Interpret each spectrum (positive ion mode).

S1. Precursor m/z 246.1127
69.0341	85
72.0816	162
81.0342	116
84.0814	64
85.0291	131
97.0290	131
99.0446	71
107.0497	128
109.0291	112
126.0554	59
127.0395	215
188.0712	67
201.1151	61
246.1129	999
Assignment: Composition C14H16NO3+; not identified further. (p = 0.94). RT 4.0 min.
Peak formulas, by exact mass: 69.0341 C4H5O+ (C10H11NO2 lost) | 72.0816 C4H10N+ (C10H6O3 lost) | 81.0342 C5H5O+ (C9H11NO2 lost) | 84.0814 C5H10N+ (C9H6O3 lost) | 85.0291 C4H5O2+ (C10H11NO lost) | 97.0290 C5H5O2+ (C9H11NO lost) | 99.0446 C5H7O2+ (C9H9NO lost) | 107.0497 C7H7O+ (C7H9NO2 lost) | 109.0291 C6H5O2+ (C8H11NO lost) | 126.0554 C6H8NO2+ (C8H8O lost) | 127.0395 C6H7O3+ (C8H9N lost) | 188.0712 C11H10NO2+ (C3H6O lost) | 201.1151 C13H15NO+• | 246.1129 C14H16NO3+ (precursor)

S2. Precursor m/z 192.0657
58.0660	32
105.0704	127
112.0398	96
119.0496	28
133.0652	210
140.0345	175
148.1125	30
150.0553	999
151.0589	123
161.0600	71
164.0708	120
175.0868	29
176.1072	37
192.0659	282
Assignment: Composition C10H10NO3+; not identified further. (p = 0.96). RT 4.0 min.
Peak formulas, by exact mass: 105.0704 C8H9+ (C2HNO3 lost) | 112.0398 C5H6NO2+ (C5H4O lost) | 133.0652 C9H9O+ (CHNO2 lost) | 140.0345 C6H6NO3+ (C4H4 lost) | 150.0553 C8H8NO2+ (C2H2O lost) | 164.0708 C9H10NO2+ (CO lost) | 192.0659 C10H10NO3+ (precursor)

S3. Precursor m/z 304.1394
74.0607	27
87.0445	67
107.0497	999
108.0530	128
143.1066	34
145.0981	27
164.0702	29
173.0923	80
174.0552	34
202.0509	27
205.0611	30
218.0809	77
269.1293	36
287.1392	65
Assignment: Ion C13H22NO7+, likely [M+NH4]+ of C13H18O7; structure open. (p = 0.94). RT 4.0 min.
Candidates for C13H18O7 [M+NH4]+, with the chance of each: Salicin, OCc1ccccc1OC1OC(CO)C(O)C(O)C1O (25%) | 2-hydroxybenzyl beta-d-glucopyranoside, OCC1OC(OCc2ccccc2O)C(O)C(O)C1O (3%) | OCc1ccccc1OC1C(CO)OC(O)C(O)C1O (3%) | not listed (69%)
Peak formulas, by exact mass: 87.0445 C4H7O2+ | 107.0497 C7H7O+ (C6H15NO6 lost)

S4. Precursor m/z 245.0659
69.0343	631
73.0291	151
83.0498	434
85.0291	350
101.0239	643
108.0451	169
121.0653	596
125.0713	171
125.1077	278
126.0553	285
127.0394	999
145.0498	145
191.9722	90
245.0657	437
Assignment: Composition C10H13O7+; not identified further. (p = 0.99). RT 4.0 min.
Peak formulas, by exact mass: 69.0343 C4H5O+ (C6H8O6 lost) | 73.0291 C3H5O2+ (C7H8O5 lost) | 83.0498 C5H7O+ (C5H6O6 lost) | 85.0291 C4H5O2+ (C6H8O5 lost) | 101.0239 C4H5O3+ (C6H8O4 lost) | 121.0653 C8H9O+ (C2H4O6 lost) | 127.0394 C6H7O3+ (C4H6O4 lost) | 145.0498 C6H9O4+ (C4H4O3 lost) | 245.0657 C10H13O7+ (precursor)

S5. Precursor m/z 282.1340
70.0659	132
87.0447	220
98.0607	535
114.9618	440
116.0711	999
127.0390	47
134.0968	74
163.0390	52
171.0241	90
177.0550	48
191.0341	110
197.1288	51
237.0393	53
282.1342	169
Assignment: Ion C14H20NO5+, likely [M+H]+ of C14H19NO5; structure open. (p = 0.93). RT 4.1 min.
Peak formulas, by exact mass: 70.0659 C4H8N+ | 87.0447 C4H7O2+ (C10H13NO3 lost) | 98.0607 C5H8NO+ (C9H12O4 lost) | 116.0711 C5H10NO2+ (C9H10O3 lost) | 127.0390 C6H7O3+ (C8H13NO2 lost) | 134.0968 C9H12N+ (C5H8O5 lost) | 163.0390 C9H7O3+ (C5H13NO2 lost) | 177.0550 C10H9O3+ (C4H11NO2 lost) | 282.1342 C14H20NO5+ (precursor)

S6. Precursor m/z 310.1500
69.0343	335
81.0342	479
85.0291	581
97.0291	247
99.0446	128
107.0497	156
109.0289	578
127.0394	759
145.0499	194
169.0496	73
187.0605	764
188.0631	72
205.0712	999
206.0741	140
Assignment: Ion C12H24NO8+, likely [M+NH4]+ of C12H20O8; structure open. (p = 0.99). RT 4.1 min.
Peak formulas, by exact mass: 69.0343 C4H5O+ | 81.0342 C5H5O+ | 85.0291 C4H5O2+ | 97.0291 C5H5O2+ | 99.0446 C5H7O2+ | 107.0497 C7H7O+ | 109.0289 C6H5O2+ | 127.0394 C6H7O3+ (C6H17NO5 lost) | 145.0499 C6H9O4+ (C6H15NO4 lost) | 169.0496 C8H9O4+ (C4H15NO4 lost) | 205.0712 C8H13O6+ (C4H11NO2 lost)

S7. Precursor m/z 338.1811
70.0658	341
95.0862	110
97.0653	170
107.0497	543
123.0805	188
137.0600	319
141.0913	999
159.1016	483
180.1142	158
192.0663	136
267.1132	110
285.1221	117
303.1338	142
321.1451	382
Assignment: Composition C14H28NO8+; not identified further. (p = 0.98). RT 4.1 min.
Peak formulas, by exact mass: 95.0862 C7H11+ | 97.0653 C6H9O+ | 107.0497 C7H7O+ | 123.0805 C8H11O+ | 137.0600 C8H9O2+ | 141.0913 C8H13O2+ (C6H15NO6 lost) | 159.1016 C8H15O3+ (C6H13NO5 lost)

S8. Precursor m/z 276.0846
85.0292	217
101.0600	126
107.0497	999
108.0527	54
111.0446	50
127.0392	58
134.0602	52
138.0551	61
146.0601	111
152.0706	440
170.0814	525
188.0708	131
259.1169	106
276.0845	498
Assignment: Composition C12H15NNaO5+; not identified further. This ion alone may not settle the call. (p = 0.92). RT 4.2 min.
Peak formulas, by exact mass: 85.0292 C4H5O2+ (C8H10NNaO3 lost) | 101.0600 C5H9O2+ (C7H6NNaO3 lost) | 107.0497 C7H7O+ (C5H8NNaO4 lost) | 111.0446 C6H7O2+ (C6H8NNaO3 lost) | 127.0392 C6H7O3+ (C6H8NNaO2 lost) | 134.0602 C8H8NO+ (C4H7NaO4 lost) | 138.0551 C7H8NO2+ (C5H7NaO3 lost) | 146.0601 C9H8NO+ (C3H7NaO4 lost) | 152.0706 C8H10NO2+ (C4H5NaO3 lost) | 170.0814 C8H12NO3+ (C4H3NaO2 lost) | 188.0708 C11H10NO2+ (CH5NaO3 lost) | 276.0845 C12H15NNaO5+ (precursor)

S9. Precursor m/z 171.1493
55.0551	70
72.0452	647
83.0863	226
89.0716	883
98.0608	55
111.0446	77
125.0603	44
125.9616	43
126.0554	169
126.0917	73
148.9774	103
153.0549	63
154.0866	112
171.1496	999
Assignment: Ion C9H19N2O+, likely [M+H]+ of C9H18N2O; structure open. (p = 0.92). RT 4.2 min.
Candidates for C9H18N2O [M+H]+, with the chance of each: 3-Cyclohexyl-1,1-dimethylurea, CN(C)C(=O)NC1CCCCC1 (19%) | not listed (81%)
Peak formulas, by exact mass: 55.0551 C4H7+ (C5H12N2O lost) | 72.0452 C3H6NO+ (C6H13N lost) | 83.0863 C6H11+ (C3H8N2O lost) | 89.0716 C3H9N2O+ (C6H10 lost) | 98.0608 C5H8NO+ (C4H11N lost) | 126.0917 C7H12NO+ (C2H7N lost) | 171.1496 C9H19N2O+ (precursor)

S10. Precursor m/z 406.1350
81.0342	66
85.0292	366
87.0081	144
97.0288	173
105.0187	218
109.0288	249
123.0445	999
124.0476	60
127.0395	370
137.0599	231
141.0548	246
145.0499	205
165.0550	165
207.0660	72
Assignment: Ion C16H24NO11+, likely [M+NH4]+ of C16H20O11; structure open. (p = 0.96). RT 4.2 min.
Peak formulas, by exact mass: 81.0342 C5H5O+ | 85.0292 C4H5O2+ | 87.0081 C3H3O3+ | 97.0288 C5H5O2+ | 105.0187 C3H5O4+ | 109.0288 C6H5O2+ | 123.0445 C7H7O2+ | 127.0395 C6H7O3+ | 137.0599 C8H9O2+ | 141.0548 C7H9O3+ | 145.0499 C6H9O4+ | 165.0550 C9H9O3+ | 207.0660 C11H11O4+ (C5H13NO7 lost)

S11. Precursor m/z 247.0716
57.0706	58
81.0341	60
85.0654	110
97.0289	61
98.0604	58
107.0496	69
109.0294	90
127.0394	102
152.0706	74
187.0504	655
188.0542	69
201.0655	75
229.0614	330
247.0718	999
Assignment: Composition C12H11N2O4+; not identified further. (p = 0.98). RT 4.2 min.
Peak formulas, by exact mass: 81.0341 C5H5O+ (C7H6N2O3 lost) | 97.0289 C5H5O2+ (C7H6N2O2 lost) | 107.0496 C7H7O+ (C5H4N2O3 lost) | 109.0294 C6H5O2+ (C6H6N2O2 lost) | 127.0394 C6H7O3+ (C6H4N2O lost) | 187.0504 C10H7N2O2+ (C2H4O2 lost) | 229.0614 C12H9N2O3+ (H2O lost) | 247.0718 C12H11N2O4+ (precursor)

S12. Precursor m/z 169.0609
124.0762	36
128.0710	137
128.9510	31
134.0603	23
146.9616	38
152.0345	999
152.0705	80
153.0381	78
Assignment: Composition C7H9N2O3+; not identified further. (p = 0.97). RT 4.2 min.
Peak formulas, by exact mass: 152.0345 C7H6NO3+ (NH3 lost)

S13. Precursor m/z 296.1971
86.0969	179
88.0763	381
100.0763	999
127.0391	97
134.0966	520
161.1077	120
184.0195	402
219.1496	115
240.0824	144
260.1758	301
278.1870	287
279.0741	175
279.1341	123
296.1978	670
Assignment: Composition C15H26N3O3+; not identified further. (p = 0.97). RT 4.2 min.
Peak formulas, by exact mass: 86.0969 C5H12N+ | 88.0763 C4H10NO+ | 100.0763 C5H10NO+ (C10H16N2O2 lost) | 127.0391 C6H7O3+ (C9H19N3 lost) | 134.0966 C9H12N+ (C6H14N2O3 lost) | 161.1077 C10H13N2+ (C5H13NO3 lost) | 219.1496 C13H19N2O+ (C2H7NO2 lost) | 278.1870 C15H24N3O2+ (H2O lost) | 296.1978 C15H26N3O3+ (precursor)

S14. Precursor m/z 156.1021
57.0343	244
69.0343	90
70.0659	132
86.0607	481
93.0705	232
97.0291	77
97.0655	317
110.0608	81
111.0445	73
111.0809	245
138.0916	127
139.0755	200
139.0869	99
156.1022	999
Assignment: Composition C8H14NO2+; not identified further. (p = 0.99). RT 4.3 min.
Peak formulas, by exact mass: 57.0343 C3H5O+ (C5H9NO lost) | 69.0343 C4H5O+ (C4H9NO lost) | 70.0659 C4H8N+ (C4H6O2 lost) | 86.0607 C4H8NO+ (C4H6O lost) | 93.0705 C7H9+ (CH5NO2 lost) | 97.0291 C5H5O2+ (C3H9N lost) | 97.0655 C6H9O+ (C2H5NO lost) | 110.0608 C6H8NO+ (C2H6O lost) | 111.0445 C6H7O2+ (C2H7N lost) | 111.0809 C7H11O+ (CH3NO lost) | 138.0916 C8H12NO+ (H2O lost) | 139.0755 C8H11O2+ (NH3 lost) | 156.1022 C8H14NO2+ (precursor)

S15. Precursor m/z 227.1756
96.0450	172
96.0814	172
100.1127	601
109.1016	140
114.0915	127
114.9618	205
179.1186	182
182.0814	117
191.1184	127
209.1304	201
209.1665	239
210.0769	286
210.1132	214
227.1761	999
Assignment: Composition C12H23N2O2+; not identified further. (p = 0.95). RT 4.3 min.
Peak formulas, by exact mass: 96.0450 C5H6NO+ (C7H17NO lost) | 96.0814 C6H10N+ (C6H13NO2 lost) | 100.1127 C6H14N+ (C6H9NO2 lost) | 109.1016 C8H13+ (C4H10N2O2 lost) | 114.0915 C6H12NO+ (C6H11NO lost) | 179.1186 C10H15N2O+ (C2H8O lost) | 209.1665 C12H21N2O+ (H2O lost) | 227.1761 C12H23N2O2+ (precursor)

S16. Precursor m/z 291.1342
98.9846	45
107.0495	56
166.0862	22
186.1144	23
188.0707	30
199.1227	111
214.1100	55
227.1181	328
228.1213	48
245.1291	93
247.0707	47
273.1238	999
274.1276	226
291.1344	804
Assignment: Ion C15H19N2O4+, likely [M+H]+ of C15H18N2O4; structure open. (p = 0.92). RT 4.3 min.
Peak formulas, by exact mass: 107.0495 C7H7O+ (C8H12N2O3 lost) | 227.1181 C14H15N2O+ (CH2O2 + H2O lost) | 245.1291 C14H17N2O2+ (CH2O2 lost) | 273.1238 C15H17N2O3+ (H2O lost) | 291.1344 C15H19N2O4+ (precursor)

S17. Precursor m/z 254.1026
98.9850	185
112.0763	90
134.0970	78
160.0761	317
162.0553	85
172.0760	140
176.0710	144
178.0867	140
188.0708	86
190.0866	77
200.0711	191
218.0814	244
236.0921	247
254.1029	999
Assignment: Composition C12H16NO5+; not identified further. (p = 1.00). RT 4.3 min.
Peak formulas, by exact mass: 112.0763 C6H10NO+ (C6H6O4 lost) | 134.0970 C9H12N+ (C3H4O5 lost) | 160.0761 C10H10NO+ (C2H6O4 lost) | 162.0553 C9H8NO2+ (C3H8O3 lost) | 172.0760 C11H10NO+ (CH6O4 lost) | 176.0710 C10H10NO2+ (C2H6O3 lost) | 178.0867 C10H12NO2+ (C2H4O3 lost) | 188.0708 C11H10NO2+ (CH6O3 lost) | 190.0866 C11H12NO2+ (CH2O2 + H2O lost) | 200.0711 C12H10NO2+ (3 H2O lost) | 218.0814 C12H12NO3+ (2 H2O lost) | 236.0921 C12H14NO4+ (H2O lost) | 254.1029 C12H16NO5+ (precursor)

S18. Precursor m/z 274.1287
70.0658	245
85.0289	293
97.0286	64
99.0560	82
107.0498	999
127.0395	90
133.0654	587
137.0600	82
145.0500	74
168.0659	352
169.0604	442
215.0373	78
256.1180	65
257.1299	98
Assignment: Composition C12H20NO6+; not identified further. (p = 1.00). RT 4.3 min.
Peak formulas, by exact mass: 85.0289 C4H5O2+ (C8H15NO4 lost) | 97.0286 C5H5O2+ (C7H15NO4 lost) | 107.0498 C7H7O+ (C5H13NO5 lost) | 127.0395 C6H7O3+ (C6H13NO3 lost) | 133.0654 C9H9O+ (C3H11NO5 lost) | 137.0600 C8H9O2+ (C4H11NO4 lost) | 145.0500 C6H9O4+ (C6H11NO2 lost) | 168.0659 C8H10NO3+ (C4H10O3 lost)

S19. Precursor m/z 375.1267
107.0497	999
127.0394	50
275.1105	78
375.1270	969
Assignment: Ion C14H24NaO10+, likely [M+Na]+ of C14H24O10; structure open. This ion alone may not settle the call. (p = 0.92). RT 4.3 min.
Peak formulas, by exact mass: 107.0497 C7H7O+ | 127.0394 C6H7O3+ | 275.1105 C10H20NaO7+ (C4H4O3 lost) | 375.1270 C14H24NaO10+ (precursor)

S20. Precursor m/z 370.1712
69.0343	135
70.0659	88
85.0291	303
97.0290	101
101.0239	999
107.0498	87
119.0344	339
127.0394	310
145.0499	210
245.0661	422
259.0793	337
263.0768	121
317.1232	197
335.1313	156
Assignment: Ion C14H28NO10+, likely [M+NH4]+ of C14H24O10; structure open. (p = 0.96). RT 4.4 min.
Peak formulas, by exact mass: 69.0343 C4H5O+ | 85.0291 C4H5O2+ | 97.0290 C5H5O2+ | 101.0239 C4H5O3+ | 107.0498 C7H7O+ | 119.0344 C4H7O4+ | 127.0394 C6H7O3+ | 145.0499 C6H9O4+

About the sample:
Sample origin: Cyrtopodium glutiniferum
MS platform: Q Exactive Plus
Preparation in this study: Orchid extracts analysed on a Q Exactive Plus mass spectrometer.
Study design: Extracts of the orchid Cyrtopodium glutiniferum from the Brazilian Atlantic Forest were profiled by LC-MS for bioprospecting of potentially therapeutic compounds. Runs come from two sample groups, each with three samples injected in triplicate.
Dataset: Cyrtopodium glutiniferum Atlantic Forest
